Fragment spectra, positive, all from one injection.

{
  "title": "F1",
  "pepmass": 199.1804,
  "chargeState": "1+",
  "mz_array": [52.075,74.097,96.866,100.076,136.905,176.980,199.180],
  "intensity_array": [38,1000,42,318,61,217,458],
  "assignment": ["","C4H12N+","","C5H10NO+ (loss of C6H13N)","","","C11H23N2O+ precursor"]
}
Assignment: Ion C11H23N2O+, likely [M+H]+ of C11H22N2O; structure open. Class: Organic carbonic acids and derivatives. Retention time: 2.3 min.
Ranked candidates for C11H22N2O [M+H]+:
- 0.21 3-cyclohexyl-1,1-diethylurea, CCN(CC)C(=O)NC1CCCCC1
- 0.79 not listed

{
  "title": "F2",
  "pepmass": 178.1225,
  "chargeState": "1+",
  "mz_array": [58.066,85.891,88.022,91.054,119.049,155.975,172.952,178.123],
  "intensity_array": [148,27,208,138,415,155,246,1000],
  "assignment": ["C3H8N+","","","C7H7+ (loss of C4H9NO)","C8H7O+ (loss of C3H9N)","","","C11H16NO+ precursor"]
}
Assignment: Composition C11H16NO+; not identified further. Retention time: 3.4 min.
Ranked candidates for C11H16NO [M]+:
- 0.23 trimethyl(phenacyl)azanium, C[N+](C)(C)CC(=O)c1ccccc1
- 0.18 (3-formylphenyl)methyl-trimethylazanium, C[N+](C)(C)Cc1cccc(C=O)c1
- 0.17 (2-formylphenyl)methyl-trimethylazanium, C[N+](C)(C)Cc1ccccc1C=O
- 0.04 (4-formylphenyl)methyl-trimethylazanium, C[N+](C)(C)Cc1ccc(C=O)cc1
- 0.38 not listed

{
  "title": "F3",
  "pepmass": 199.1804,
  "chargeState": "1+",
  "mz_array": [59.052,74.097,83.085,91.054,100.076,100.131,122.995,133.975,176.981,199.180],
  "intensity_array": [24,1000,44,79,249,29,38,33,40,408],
  "assignment": ["","C4H12N+","C6H11+","C7H7+","C5H10NO+ (loss of C6H13N)","","","","","C11H23N2O+ precursor"]
}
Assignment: Ion C11H23N2O+, likely [M+H]+ of C11H22N2O; structure open. Class: Organic carbonic acids and derivatives. Retention time: 3.5 min.
Ranked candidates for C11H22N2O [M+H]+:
- 0.21 3-cyclohexyl-1,1-diethylurea, CCN(CC)C(=O)NC1CCCCC1
- 0.79 not listed

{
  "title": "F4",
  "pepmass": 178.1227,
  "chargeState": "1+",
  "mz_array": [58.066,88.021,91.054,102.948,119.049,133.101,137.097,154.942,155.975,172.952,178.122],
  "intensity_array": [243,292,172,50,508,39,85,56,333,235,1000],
  "assignment": ["C3H8N+","","C7H7+ (loss of C4H9NO)","","C8H7O+ (loss of C3H9N)","C10H13+ (loss of CH3NO)","C9H13O+ (loss of C2H3N)","","","","C11H16NO+ precursor"]
}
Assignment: Composition C11H16NO+; not identified further. Retention time: 3.9 min.
Ranked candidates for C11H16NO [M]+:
- 0.23 trimethyl(phenacyl)azanium, C[N+](C)(C)CC(=O)c1ccccc1
- 0.18 (3-formylphenyl)methyl-trimethylazanium, C[N+](C)(C)Cc1cccc(C=O)c1
- 0.17 (2-formylphenyl)methyl-trimethylazanium, C[N+](C)(C)Cc1ccccc1C=O
- 0.04 (4-formylphenyl)methyl-trimethylazanium, C[N+](C)(C)Cc1ccc(C=O)cc1
- 0.38 not listed

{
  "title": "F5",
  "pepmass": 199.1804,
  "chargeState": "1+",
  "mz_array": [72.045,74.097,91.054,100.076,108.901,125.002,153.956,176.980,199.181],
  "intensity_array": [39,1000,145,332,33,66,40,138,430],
  "assignment": ["","C4H12N+","C7H7+","C5H10NO+ (loss of C6H13N)","","","","","C11H23N2O+ precursor"]
}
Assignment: Ion C11H23N2O+, likely [M+H]+ of C11H22N2O; structure open. Class: Organic carbonic acids and derivatives. Retention time: 4.0 min.
Ranked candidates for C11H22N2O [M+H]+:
- 0.21 3-cyclohexyl-1,1-diethylurea, CCN(CC)C(=O)NC1CCCCC1
- 0.79 not listed

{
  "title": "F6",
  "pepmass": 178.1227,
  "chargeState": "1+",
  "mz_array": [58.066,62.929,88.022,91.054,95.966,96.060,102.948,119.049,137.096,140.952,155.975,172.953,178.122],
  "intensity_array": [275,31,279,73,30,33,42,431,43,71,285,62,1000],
  "assignment": ["C3H8N+","","","C7H7+ (loss of C4H9NO)","","","","C8H7O+ (loss of C3H9N)","C9H13O+ (loss of C2H3N)","","","","C11H16NO+ precursor"]
}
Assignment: Composition C11H16NO+; not identified further. Retention time: 4.4 min.
Ranked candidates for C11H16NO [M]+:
- 0.23 trimethyl(phenacyl)azanium, C[N+](C)(C)CC(=O)c1ccccc1
- 0.18 (3-formylphenyl)methyl-trimethylazanium, C[N+](C)(C)Cc1cccc(C=O)c1
- 0.17 (2-formylphenyl)methyl-trimethylazanium, C[N+](C)(C)Cc1ccccc1C=O
- 0.04 (4-formylphenyl)methyl-trimethylazanium, C[N+](C)(C)Cc1ccc(C=O)cc1
- 0.38 not listed

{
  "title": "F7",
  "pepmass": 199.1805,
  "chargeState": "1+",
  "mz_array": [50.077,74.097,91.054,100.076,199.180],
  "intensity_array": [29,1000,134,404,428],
  "assignment": ["","C4H12N+","C7H7+","C5H10NO+ (loss of C6H13N)","C11H23N2O+ precursor"]
}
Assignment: Ion C11H23N2O+, likely [M+H]+ of C11H22N2O; structure open. Class: Organic carbonic acids and derivatives. Retention time: 4.5 min.
Ranked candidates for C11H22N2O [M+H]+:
- 0.18 3-cyclohexyl-1,1-diethylurea, CCN(CC)C(=O)NC1CCCCC1
- 0.82 not listed

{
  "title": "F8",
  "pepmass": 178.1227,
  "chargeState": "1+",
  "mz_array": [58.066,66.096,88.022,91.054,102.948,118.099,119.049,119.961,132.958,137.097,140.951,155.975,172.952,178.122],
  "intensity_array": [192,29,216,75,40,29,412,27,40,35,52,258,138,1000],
  "assignment": ["C3H8N+","","","C7H7+ (loss of C4H9NO)","","","C8H7O+ (loss of C3H9N)","","","C9H13O+ (loss of C2H3N)","","","","C11H16NO+ precursor"]
}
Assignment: Composition C11H16NO+; not identified further. Retention time: 4.9 min.
Ranked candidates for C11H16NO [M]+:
- 0.23 trimethyl(phenacyl)azanium, C[N+](C)(C)CC(=O)c1ccccc1
- 0.18 (3-formylphenyl)methyl-trimethylazanium, C[N+](C)(C)Cc1cccc(C=O)c1
- 0.17 (2-formylphenyl)methyl-trimethylazanium, C[N+](C)(C)Cc1ccccc1C=O
- 0.04 (4-formylphenyl)methyl-trimethylazanium, C[N+](C)(C)Cc1ccc(C=O)cc1
- 0.38 not listed

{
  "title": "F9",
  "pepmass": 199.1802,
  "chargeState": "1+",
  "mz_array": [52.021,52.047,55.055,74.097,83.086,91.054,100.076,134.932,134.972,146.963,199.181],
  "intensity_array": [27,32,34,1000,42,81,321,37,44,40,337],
  "assignment": ["","","","C4H12N+","C6H11+","C7H7+","C5H10NO+ (loss of C6H13N)","","","","C11H23N2O+ precursor"]
}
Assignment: Ion C11H23N2O+, likely [M+H]+ of C11H22N2O; structure open. Class: Organic carbonic acids and derivatives. Retention time: 5.1 min.
Ranked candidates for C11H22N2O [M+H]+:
- 0.20 3-cyclohexyl-1,1-diethylurea, CCN(CC)C(=O)NC1CCCCC1
- 0.80 not listed

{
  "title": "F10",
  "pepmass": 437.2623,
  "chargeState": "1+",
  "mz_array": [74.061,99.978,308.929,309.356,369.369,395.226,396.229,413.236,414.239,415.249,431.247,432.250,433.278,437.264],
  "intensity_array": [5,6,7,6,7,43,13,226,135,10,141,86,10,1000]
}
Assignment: No annotation. Retention time: 5.2 min.

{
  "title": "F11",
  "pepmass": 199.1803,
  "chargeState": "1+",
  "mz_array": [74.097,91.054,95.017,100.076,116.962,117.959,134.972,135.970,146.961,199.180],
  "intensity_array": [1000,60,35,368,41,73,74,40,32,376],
  "assignment": ["C4H12N+","C7H7+","","C5H10NO+ (loss of C6H13N)","","","","","","C11H23N2O+ precursor"]
}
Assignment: Ion C11H23N2O+, likely [M+H]+ of C11H22N2O; structure open. Retention time: 6.0 min.
Ranked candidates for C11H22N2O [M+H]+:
- 0.27 3-cyclohexyl-1,1-diethylurea, CCN(CC)C(=O)NC1CCCCC1
- 0.73 not listed

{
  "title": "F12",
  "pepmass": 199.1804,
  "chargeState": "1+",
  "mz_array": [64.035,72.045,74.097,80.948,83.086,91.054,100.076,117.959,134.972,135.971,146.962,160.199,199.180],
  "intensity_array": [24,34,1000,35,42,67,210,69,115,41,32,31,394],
  "assignment": ["","","C4H12N+","","C6H11+","C7H7+","C5H10NO+ (loss of C6H13N)","","","","","","C11H23N2O+ precursor"]
}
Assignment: Ion C11H23N2O+, likely [M+H]+ of C11H22N2O; structure open. Class: Organic carbonic acids and derivatives. Retention time: 6.5 min.
Ranked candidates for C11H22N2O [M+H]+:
- 0.27 3-cyclohexyl-1,1-diethylurea, CCN(CC)C(=O)NC1CCCCC1
- 0.73 not listed

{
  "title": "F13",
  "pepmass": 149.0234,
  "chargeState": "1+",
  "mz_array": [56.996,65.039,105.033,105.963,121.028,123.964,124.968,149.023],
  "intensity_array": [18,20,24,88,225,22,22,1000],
  "assignment": ["C2HO2+ (loss of C6H4O)","C5H5+ (loss of C3O3)","C7H5O+ (loss of CO2)","","C7H5O2+ (loss of CO)","","","C8H5O3+ precursor"]
}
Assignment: Composition C8H5O3+; not identified further. Retention time: 7.0 min.

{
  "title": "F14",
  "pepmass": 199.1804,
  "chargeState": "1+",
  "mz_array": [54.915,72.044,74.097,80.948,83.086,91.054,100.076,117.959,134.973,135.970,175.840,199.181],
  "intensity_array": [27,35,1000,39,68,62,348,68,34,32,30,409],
  "assignment": ["","","C4H12N+","","C6H11+","C7H7+","C5H10NO+ (loss of C6H13N)","","","","","C11H23N2O+ precursor"]
}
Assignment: Ion C11H23N2O+, likely [M+H]+ of C11H22N2O; structure open. Class: Organic carbonic acids and derivatives. Retention time: 7.0 min.
Ranked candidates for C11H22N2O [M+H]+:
- 0.27 3-cyclohexyl-1,1-diethylurea, CCN(CC)C(=O)NC1CCCCC1
- 0.73 not listed

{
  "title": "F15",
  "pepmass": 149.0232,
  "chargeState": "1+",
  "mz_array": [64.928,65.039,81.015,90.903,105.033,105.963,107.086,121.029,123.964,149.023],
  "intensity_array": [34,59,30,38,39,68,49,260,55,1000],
  "assignment": ["","C5H5+ (loss of C3O3)","","","C7H5O+ (loss of CO2)","","","C7H5O2+ (loss of CO)","","C8H5O3+ precursor"]
}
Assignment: Composition C8H5O3+; not identified further. Possibly formed in the source. Retention time: 7.5 min.

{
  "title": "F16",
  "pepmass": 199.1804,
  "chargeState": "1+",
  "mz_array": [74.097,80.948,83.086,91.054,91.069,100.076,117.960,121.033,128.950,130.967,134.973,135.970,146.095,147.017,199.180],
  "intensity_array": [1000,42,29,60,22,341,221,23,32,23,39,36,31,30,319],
  "assignment": ["C4H12N+","","","C7H7+","","C5H10NO+ (loss of C6H13N)","","","","","","","","","C11H23N2O+ precursor"]
}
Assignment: Ion C11H23N2O+, likely [M+H]+ of C11H22N2O; structure open. Retention time: 7.5 min.
Ranked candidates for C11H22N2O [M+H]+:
- 0.27 3-cyclohexyl-1,1-diethylurea, CCN(CC)C(=O)NC1CCCCC1
- 0.73 not listed

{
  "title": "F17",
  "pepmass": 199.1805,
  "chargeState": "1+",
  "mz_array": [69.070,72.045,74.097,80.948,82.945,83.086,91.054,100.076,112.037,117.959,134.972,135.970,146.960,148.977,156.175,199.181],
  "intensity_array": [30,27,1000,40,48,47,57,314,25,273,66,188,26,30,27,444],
  "assignment": ["","","C4H12N+","","","C6H11+","C7H7+","C5H10NO+ (loss of C6H13N)","","","","","","","","C11H23N2O+ precursor"]
}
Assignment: Ion C11H23N2O+, likely [M+H]+ of C11H22N2O; structure open. Class: Organic carbonic acids and derivatives. Retention time: 8.0 min.
Ranked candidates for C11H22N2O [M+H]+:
- 0.27 3-cyclohexyl-1,1-diethylurea, CCN(CC)C(=O)NC1CCCCC1
- 0.73 not listed

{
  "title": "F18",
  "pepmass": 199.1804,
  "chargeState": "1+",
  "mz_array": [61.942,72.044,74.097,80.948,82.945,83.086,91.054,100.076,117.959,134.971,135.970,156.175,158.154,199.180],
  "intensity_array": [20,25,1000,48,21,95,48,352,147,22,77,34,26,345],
  "assignment": ["","","C4H12N+","","","C6H11+","C7H7+","C5H10NO+ (loss of C6H13N)","","","","","","C11H23N2O+ precursor"]
}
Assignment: Ion C11H23N2O+, likely [M+H]+ of C11H22N2O; structure open. Class: Organic carbonic acids and derivatives. Retention time: 8.5 min.
Ranked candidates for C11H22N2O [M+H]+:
- 0.27 3-cyclohexyl-1,1-diethylurea, CCN(CC)C(=O)NC1CCCCC1
- 0.73 not listed

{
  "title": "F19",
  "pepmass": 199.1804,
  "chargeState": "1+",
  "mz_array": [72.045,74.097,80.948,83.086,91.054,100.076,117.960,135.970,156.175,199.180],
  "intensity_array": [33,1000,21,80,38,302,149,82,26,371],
  "assignment": ["","C4H12N+","","C6H11+","","C5H10NO+ (loss of C6H13N)","","","","C11H23N2O+ precursor"]
}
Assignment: Ion C11H23N2O+, likely [M+H]+ of C11H22N2O; structure open. Retention time: 9.0 min.
Ranked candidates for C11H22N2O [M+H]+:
- 0.27 3-cyclohexyl-1,1-diethylurea, CCN(CC)C(=O)NC1CCCCC1
- 0.73 not listed

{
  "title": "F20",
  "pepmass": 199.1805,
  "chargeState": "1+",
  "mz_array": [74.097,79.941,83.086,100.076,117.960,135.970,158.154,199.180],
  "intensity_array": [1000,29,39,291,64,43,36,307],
  "assignment": ["C4H12N+","","","C5H10NO+ (loss of C6H13N)","","","","C11H23N2O+ precursor"]
}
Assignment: Ion C11H23N2O+, likely [M+H]+ of C11H22N2O; structure open. Class: Organic carbonic acids and derivatives. Retention time: 9.6 min.
Ranked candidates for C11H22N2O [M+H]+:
- 0.27 3-cyclohexyl-1,1-diethylurea, CCN(CC)C(=O)NC1CCCCC1
- 0.73 not listed

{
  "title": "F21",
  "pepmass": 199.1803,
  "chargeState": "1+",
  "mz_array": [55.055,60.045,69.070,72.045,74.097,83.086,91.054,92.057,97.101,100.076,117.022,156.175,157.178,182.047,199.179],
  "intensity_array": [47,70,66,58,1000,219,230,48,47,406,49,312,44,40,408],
  "assignment": ["C4H7+","C2H6NO+","C5H9+","C3H6NO+","C4H12N+","C6H11+","C7H7+","","C7H13+","C5H10NO+ (loss of C6H13N)","","C10H22N+ (loss of HNCO)","","","C11H23N2O+ precursor"]
}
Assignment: Ion C11H23N2O+, likely [M+H]+ of C11H22N2O; structure open. Class: Organic carbonic acids and derivatives. Retention time: 11.7 min.
Ranked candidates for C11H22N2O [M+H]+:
- 0.20 3-cyclohexyl-1,1-diethylurea, CCN(CC)C(=O)NC1CCCCC1
- 0.80 not listed

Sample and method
Instrument: Q Exactive
Run type: standard
Method: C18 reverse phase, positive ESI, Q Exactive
Data set: ONR Primary Bile acids
